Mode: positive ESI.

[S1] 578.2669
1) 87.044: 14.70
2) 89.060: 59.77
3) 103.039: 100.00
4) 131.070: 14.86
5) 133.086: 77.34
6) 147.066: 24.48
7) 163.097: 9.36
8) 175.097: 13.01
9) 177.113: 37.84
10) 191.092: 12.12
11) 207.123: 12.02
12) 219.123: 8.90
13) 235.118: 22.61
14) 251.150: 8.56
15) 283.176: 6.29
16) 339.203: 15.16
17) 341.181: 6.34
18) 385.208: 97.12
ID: C22H44NO16+; most likely C22H40O16 as [M+NH4]+. No structure assigned. Class: Organooxygen compounds. CE 25.
Structure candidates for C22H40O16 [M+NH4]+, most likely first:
- O=C(COCCOCCOCCOCCOCCOCCOCCO)OC1OC(C(=O)O)C(O)C(O)C1O (in silico) 14%
- not listed 86%
Peak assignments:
- 87.044 C4H7O2+
- 89.060 C4H9O2+
- 103.039 C4H7O3+
- 131.070 C6H11O3+
- 133.086 C6H13O3+
- 147.066 C6H11O4+
- 163.097 C7H15O4+
- 175.097 C8H15O4+
- 177.113 C8H17O4+
- 191.092 C8H15O5+
- 207.123 C9H19O5+
- 219.123 C10H19O5+
- 235.118 C10H19O6+
- 251.150 C11H23O6+
- 283.176 C12H27O7+
- 339.203 C15H31O8+
- 341.181 C14H29O9+
- 385.208 C16H33O10+

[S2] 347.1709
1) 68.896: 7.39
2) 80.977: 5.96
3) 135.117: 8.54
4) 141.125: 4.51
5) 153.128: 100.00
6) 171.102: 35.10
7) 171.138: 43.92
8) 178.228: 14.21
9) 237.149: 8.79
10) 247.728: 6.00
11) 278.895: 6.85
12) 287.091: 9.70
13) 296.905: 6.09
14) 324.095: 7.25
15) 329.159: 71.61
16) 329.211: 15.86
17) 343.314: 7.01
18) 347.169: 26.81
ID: C16H27O8+; most likely C16H26O8 as [M+H]+. No structure assigned. This ion alone may not settle the call. CE 10.
Peak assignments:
- 135.117 C10H15+
- 153.128 C10H17O+
- 171.102 C9H15O3+
- 171.138 C10H19O2+
- 237.149 C14H21O3+
- 329.159 C16H25O7+ loss of H2O
- 347.169 precursor

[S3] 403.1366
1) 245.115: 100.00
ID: Composition C19H24NaO8+; not identified further. This ion alone may not settle the call. CE 30.
Peak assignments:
- 245.115 C13H18NaO3+

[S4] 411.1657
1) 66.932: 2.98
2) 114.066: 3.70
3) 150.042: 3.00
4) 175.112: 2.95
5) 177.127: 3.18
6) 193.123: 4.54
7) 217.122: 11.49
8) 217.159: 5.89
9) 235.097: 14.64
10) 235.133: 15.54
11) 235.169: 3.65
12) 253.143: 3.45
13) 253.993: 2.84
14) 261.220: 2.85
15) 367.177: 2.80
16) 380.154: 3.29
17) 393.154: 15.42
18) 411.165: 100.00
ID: Composition C20H27O9+; not identified further. CE 15.
Peak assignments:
- 175.112 C12H15O+
- 177.127 C12H17O+
- 193.123 C12H17O2+
- 217.122 C14H17O2+
- 217.159 C15H21O+
- 235.097 C13H15O4+
- 235.133 C14H19O3+
- 235.169 C15H23O2+
- 393.154 C20H25O8+ loss of H2O
- 411.165 precursor

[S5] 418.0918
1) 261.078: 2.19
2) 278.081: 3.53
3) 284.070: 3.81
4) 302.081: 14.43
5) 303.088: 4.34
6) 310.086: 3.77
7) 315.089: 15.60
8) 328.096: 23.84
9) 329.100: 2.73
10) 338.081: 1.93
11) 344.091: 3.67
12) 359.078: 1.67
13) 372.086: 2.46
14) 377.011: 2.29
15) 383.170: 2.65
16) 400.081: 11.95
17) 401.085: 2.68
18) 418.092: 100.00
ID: Formula only (level 4): C16H12FN7O6, [M+H]+. CE 10.
Peak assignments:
- 261.078 C15H9N4O+
- 278.081 C10H9FN7O2+
- 284.070 C12H7FN7O+
- 302.081 C12H9FN7O2+
- 310.086 C14H9FN7O+
- 315.089 C15H12FN4O3+
- 328.096 C14H11FN7O2+ loss of C2H2O4
- 338.081 C15H9FN7O2+ loss of CH4O4
- 344.091 C14H11FN7O3+ loss of C2H2O3
- 372.086 C15H11FN7O4+ loss of CH2O2
- 400.081 C16H11FN7O5+ loss of H2O
- 418.092 precursor

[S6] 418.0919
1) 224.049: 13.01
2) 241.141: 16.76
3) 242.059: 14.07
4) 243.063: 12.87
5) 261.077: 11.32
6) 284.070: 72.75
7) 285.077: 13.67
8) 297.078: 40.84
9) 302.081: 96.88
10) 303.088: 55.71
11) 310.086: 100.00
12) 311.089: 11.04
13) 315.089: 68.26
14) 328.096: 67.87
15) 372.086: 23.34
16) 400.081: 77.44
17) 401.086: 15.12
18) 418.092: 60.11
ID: Formula only (level 4): C16H12FN7O6, [M+H]+. CE 20.
Peak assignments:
- 242.059 C10H5FN7+
- 261.077 C15H9N4O+
- 284.070 C12H7FN7O+
- 297.078 C15H10FN4O2+
- 302.081 C12H9FN7O2+
- 303.088 C12H10FN7O2+•
- 310.086 C14H9FN7O+
- 315.089 C15H12FN4O3+
- 328.096 C14H11FN7O2+ loss of C2H2O4
- 372.086 C15H11FN7O4+ loss of CH2O2
- 400.081 C16H11FN7O5+ loss of H2O
- 418.092 precursor

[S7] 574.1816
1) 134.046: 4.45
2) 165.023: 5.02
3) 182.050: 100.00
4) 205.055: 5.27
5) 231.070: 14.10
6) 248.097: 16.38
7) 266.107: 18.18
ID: Composition C22H32N5O11S+; not identified further. Class: Purine nucleosides. CE 60.
Peak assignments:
- 134.046 C5H4N5+
- 165.023 C6H5N4S+
- 182.050 C6H8N5S+
- 205.055 C9H9N4S+
- 231.070 C11H11N4S+
- 248.097 C11H14N5S+

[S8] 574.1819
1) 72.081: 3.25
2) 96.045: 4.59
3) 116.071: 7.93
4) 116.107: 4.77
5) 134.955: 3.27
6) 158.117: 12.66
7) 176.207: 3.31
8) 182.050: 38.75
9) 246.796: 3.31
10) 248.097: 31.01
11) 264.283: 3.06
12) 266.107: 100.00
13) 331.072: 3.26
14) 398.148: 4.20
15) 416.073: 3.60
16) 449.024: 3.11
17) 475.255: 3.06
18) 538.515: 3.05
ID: C22H32N5O11S+; most likely C22H31N5O11S as [M+H]+. No structure assigned. Class: Purine nucleosides. CE 40.
Peak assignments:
- 96.045 C5H6NO+
- 116.071 C5H10NO2+
- 116.107 C6H14NO+
- 158.117 C8H16NO2+
- 182.050 C6H8N5S+
- 248.097 C11H14N5S+
- 398.148 C15H28NO9S+

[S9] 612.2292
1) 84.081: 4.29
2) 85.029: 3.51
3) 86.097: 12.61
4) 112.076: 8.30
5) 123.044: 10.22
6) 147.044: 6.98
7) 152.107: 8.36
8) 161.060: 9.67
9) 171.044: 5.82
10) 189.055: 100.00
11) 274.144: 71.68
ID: Composition C28H38NO14+; not identified further. CE 50.
Peak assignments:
- 84.081 C5H10N+
- 86.097 C5H12N+
- 112.076 C6H10NO+
- 123.044 C7H7O2+
- 147.044 C9H7O2+
- 152.107 C9H14NO+
- 161.060 C10H9O2+
- 171.044 C11H7O2+
- 189.055 C11H9O3+
- 274.144 C16H20NO3+

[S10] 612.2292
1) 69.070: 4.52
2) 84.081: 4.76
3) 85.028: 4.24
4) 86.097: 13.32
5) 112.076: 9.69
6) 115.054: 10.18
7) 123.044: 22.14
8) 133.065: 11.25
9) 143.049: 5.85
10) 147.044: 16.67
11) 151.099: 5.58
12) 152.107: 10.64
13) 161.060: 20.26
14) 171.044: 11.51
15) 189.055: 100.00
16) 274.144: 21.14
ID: Composition C28H38NO14+; not identified further. CE 60.
Peak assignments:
- 69.070 C5H9+
- 84.081 C5H10N+
- 85.028 C4H5O2+
- 86.097 C5H12N+
- 112.076 C6H10NO+
- 115.054 C9H7+
- 123.044 C7H7O2+
- 133.065 C9H9O+
- 143.049 C10H7O+
- 147.044 C9H7O2+
- 152.107 C9H14NO+
- 161.060 C10H9O2+
- 171.044 C11H7O2+
- 189.055 C11H9O3+
- 274.144 C16H20NO3+

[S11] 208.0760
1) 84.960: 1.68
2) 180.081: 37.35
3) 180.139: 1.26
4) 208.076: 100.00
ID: Composition C14H10NO+; not identified further. CE 20.
Structure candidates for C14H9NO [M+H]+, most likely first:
- Acridine-9-carbaldehyde, O=Cc1c2ccccc2nc2ccccc12 7%
- 2-phenylindol-3-one, O=C1C(c2ccccc2)=Nc2ccccc21 4%
- not listed 89%
Peak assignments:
- 180.081 C13H10N+ loss of CO
- 208.076 precursor

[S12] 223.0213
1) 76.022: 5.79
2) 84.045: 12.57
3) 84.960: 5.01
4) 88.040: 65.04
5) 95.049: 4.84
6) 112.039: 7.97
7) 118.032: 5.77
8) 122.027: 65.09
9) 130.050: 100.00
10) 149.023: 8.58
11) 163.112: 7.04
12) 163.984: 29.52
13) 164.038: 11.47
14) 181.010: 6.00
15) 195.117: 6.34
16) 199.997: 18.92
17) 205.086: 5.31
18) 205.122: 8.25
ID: C6H11N2O3S2+; most likely C6H10N2O3S2 as [M+H]+. No structure assigned. Class: Carboxylic acids and derivatives. CE 20.
Peak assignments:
- 76.022 C2H6NS+
- 84.045 C4H6NO+
- 88.040 C3H6NO2+
- 95.049 C6H7O+
- 112.039 C5H6NO2+
- 118.032 C4H8NOS+
- 122.027 C3H8NO2S+
- 130.050 C5H8NO3+ loss of CH3NS2
- 163.984 C4H6NO2S2+ loss of C2H5NO
- 164.038 C5H10NO3S+ loss of CHNS
- 181.010 C4H9N2O2S2+ loss of C2H2O

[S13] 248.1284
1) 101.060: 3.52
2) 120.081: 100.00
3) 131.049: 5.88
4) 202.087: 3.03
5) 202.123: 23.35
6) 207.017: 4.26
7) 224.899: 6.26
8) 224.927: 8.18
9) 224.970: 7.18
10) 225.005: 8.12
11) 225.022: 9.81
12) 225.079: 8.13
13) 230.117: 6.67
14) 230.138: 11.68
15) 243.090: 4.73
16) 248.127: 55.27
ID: C14H18NO3+; most likely C14H17NO3 as [M+H]+. No structure assigned. CE 20.
Peak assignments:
- 120.081 C8H10N+
- 131.049 C9H7O+
- 202.123 C13H16NO+ loss of CH2O2
- 230.117 C14H16NO2+ loss of H2O
- 248.127 precursor

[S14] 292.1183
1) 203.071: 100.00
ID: Tentative composition C15H18NO5+. CE 20.
Peak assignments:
- 203.071 C12H11O3+ loss of C3H7NO2

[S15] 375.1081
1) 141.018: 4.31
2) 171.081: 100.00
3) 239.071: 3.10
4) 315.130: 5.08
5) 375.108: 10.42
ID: Tentative composition C19H19O8+. CE 20.
Peak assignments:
- 141.018 C6H5O4+
- 171.081 C12H11O+
- 375.108 precursor

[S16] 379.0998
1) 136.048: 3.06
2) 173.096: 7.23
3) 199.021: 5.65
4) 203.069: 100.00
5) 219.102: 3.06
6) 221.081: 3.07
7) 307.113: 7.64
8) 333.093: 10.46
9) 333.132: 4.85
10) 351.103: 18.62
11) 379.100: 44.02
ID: C16H20NaO9+; most likely C16H20O9 as [M+Na]+. No structure assigned. CE 15.
Peak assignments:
- 173.096 C12H13O+
- 199.021 C6H8NaO6+
- 203.069 C10H12NaO3+
- 379.100 precursor

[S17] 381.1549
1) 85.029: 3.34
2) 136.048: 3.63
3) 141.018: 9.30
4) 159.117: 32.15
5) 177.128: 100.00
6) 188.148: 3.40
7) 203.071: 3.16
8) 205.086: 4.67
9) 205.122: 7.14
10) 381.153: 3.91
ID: Composition C19H25O8+; not identified further. CE 25.
Peak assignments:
- 141.018 C6H5O4+
- 159.117 C12H15+
- 177.128 C12H17O+
- 205.086 C12H13O3+
- 205.122 C13H17O2+
- 381.153 precursor

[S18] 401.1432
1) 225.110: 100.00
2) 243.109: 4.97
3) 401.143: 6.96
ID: Composition C16H26NaO10+; not identified further. CE 25.
Peak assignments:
- 225.110 C10H18NaO4+
- 243.109 C8H19O8+
- 401.143 precursor

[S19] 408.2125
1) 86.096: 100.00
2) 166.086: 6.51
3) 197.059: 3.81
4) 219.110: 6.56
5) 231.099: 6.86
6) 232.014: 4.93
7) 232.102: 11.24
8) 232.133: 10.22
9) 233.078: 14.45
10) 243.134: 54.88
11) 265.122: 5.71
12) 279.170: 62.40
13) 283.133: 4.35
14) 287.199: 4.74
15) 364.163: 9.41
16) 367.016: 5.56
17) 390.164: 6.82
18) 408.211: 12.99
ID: C20H30N3O6+; most likely C20H29N3O6 as [M+H]+. No structure assigned. Class: Carboxylic acids and derivatives. CE 20.
Structure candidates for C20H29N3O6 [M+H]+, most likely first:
- CC(C)CC(NC(=O)CCC(N)C(=O)O)C(=O)NC(Cc1ccccc1)C(=O)O (in silico) 20%
- CCC(C)C(NC(=O)CCC(N)C(=O)O)C(=O)NC(Cc1ccccc1)C(=O)O 12%
- not listed 68%
Peak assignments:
- 86.096 C5H12N+
- 166.086 C9H12NO2+
- 231.099 C9H15N2O5+
- 232.133 C14H18NO2+
- 233.078 C8H13N2O6+
- 243.134 C11H19N2O4+
- 279.170 C15H23N2O3+
- 283.133 C18H19O3+
- 408.211 precursor

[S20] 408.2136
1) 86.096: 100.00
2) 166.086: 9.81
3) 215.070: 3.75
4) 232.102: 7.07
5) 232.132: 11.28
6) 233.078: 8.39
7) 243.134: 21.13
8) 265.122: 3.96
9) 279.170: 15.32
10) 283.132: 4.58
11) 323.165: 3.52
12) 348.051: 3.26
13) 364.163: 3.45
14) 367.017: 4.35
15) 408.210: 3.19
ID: C20H30N3O6+; most likely C20H29N3O6 as [M+H]+. No structure assigned. Class: Carboxylic acids and derivatives. CE 25.
Structure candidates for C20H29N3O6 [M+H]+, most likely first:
- CC(C)CC(NC(=O)CCC(N)C(=O)O)C(=O)NC(Cc1ccccc1)C(=O)O (in silico) 20%
- CCC(C)C(NC(=O)CCC(N)C(=O)O)C(=O)NC(Cc1ccccc1)C(=O)O 12%
- not listed 68%
Peak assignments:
- 86.096 C5H12N+
- 166.086 C9H12NO2+
- 233.078 C8H13N2O6+
- 243.134 C11H19N2O4+
- 279.170 C15H23N2O3+
- 408.210 precursor

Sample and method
Source given for the study: Homo sapiens
Study: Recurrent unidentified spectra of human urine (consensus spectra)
